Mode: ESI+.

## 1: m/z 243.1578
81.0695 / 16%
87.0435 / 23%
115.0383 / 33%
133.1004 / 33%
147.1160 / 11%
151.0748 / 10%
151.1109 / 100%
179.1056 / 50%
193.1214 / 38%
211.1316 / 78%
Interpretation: Fragments: 211.1316 C12H19O3+, 193.1214 C12H17O2+, 179.1056 C11H15O2+, 151.1109 C10H15O+. The ion is C13H23O4+. Eluted at 6.5 min.

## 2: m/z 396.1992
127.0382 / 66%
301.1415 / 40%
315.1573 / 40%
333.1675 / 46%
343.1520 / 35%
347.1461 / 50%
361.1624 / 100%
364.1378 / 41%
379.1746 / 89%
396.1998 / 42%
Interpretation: Fragment formulas: 361.1624 C20H25O6+, 347.1461 C19H23O6+, 127.0382 C6H7O3+. Ion C20H30NO7+, likely [M+NH4]+ of C20H26O7; structure open. Eluted at 6.5 min.

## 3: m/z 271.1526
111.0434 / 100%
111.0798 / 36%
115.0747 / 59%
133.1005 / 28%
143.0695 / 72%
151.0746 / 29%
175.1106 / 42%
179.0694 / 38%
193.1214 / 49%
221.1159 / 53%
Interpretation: Fragments: 221.1159 C13H17O3+, 193.1214 C12H17O2+, 175.1106 C12H15O+, 143.0695 C7H11O3+, 115.0747 C6H11O2+, 111.0434 C6H7O2+. The ion is C14H23O5+. Eluted at 6.5 min.

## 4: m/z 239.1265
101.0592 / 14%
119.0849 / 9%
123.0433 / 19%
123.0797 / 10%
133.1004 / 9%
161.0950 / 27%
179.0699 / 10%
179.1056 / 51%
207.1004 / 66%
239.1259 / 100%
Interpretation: Assigned ions: 207.1004 C12H15O3+, 179.1056 C11H15O2+, 161.0950 C11H13O+, 123.0433 C7H7O2+. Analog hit: Methyl jasmonate | CCC=CCC1C(=O)CCC1CC(=O)OC | [M+H]+ | delta +13.9793 | +O -H2. Formula C13H18O4, [M+H]+. The scaffold is a hypothesis. Eluted at 6.5 min.

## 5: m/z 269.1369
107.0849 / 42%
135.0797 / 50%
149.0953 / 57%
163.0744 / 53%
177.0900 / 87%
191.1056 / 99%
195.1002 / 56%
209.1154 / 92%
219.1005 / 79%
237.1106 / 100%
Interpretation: Peaks explained: 237.1106 C13H17O4+, 219.1005 C13H15O3+, 209.1154 C12H17O3+, 191.1056 C12H15O2+, 177.0900 C11H13O2+, 149.0953 C10H13O+. Ion C14H21O5+, likely [M+H]+ of C14H20O5; structure open. Eluted at 6.5 min.

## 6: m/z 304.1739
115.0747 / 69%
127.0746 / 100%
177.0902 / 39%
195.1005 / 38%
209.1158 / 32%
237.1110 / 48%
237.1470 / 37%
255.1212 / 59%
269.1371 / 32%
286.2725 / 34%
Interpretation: Fragments: 255.1212 C13H19O5+, 237.1110 C13H17O4+, 127.0746 C7H11O2+, 115.0747 C6H11O2+. The ion is C14H26NO6+. Eluted at 6.5 min.

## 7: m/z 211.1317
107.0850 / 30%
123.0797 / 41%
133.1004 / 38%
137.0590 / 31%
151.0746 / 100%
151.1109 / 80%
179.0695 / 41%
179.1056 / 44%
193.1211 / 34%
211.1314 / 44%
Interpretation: Assigned ions: 179.1056 C11H15O2+, 151.1109 C10H15O+, 151.0746 C9H11O2+, 123.0797 C8H11O+. The ion is C12H19O3+. Eluted at 6.5 min.

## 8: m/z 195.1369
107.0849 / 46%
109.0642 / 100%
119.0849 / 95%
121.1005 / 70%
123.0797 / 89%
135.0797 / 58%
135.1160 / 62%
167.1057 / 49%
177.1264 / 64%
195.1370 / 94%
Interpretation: Main product ions: 119.0849 C9H11+, 109.0642 C7H9O+. The ion is C12H19O2+. Eluted at 6.5 min.

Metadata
Listed for the study as a whole: environmental samples, Synechococcus
MS platform: Q Exactive Plus
Preparation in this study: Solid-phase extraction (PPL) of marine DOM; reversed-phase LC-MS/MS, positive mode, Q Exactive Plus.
Method: positive mode MS2, Q Exactive Plus
Material: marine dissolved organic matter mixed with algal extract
Dataset: DOM Inter-Laboratory-LCMS-2021-Lab030
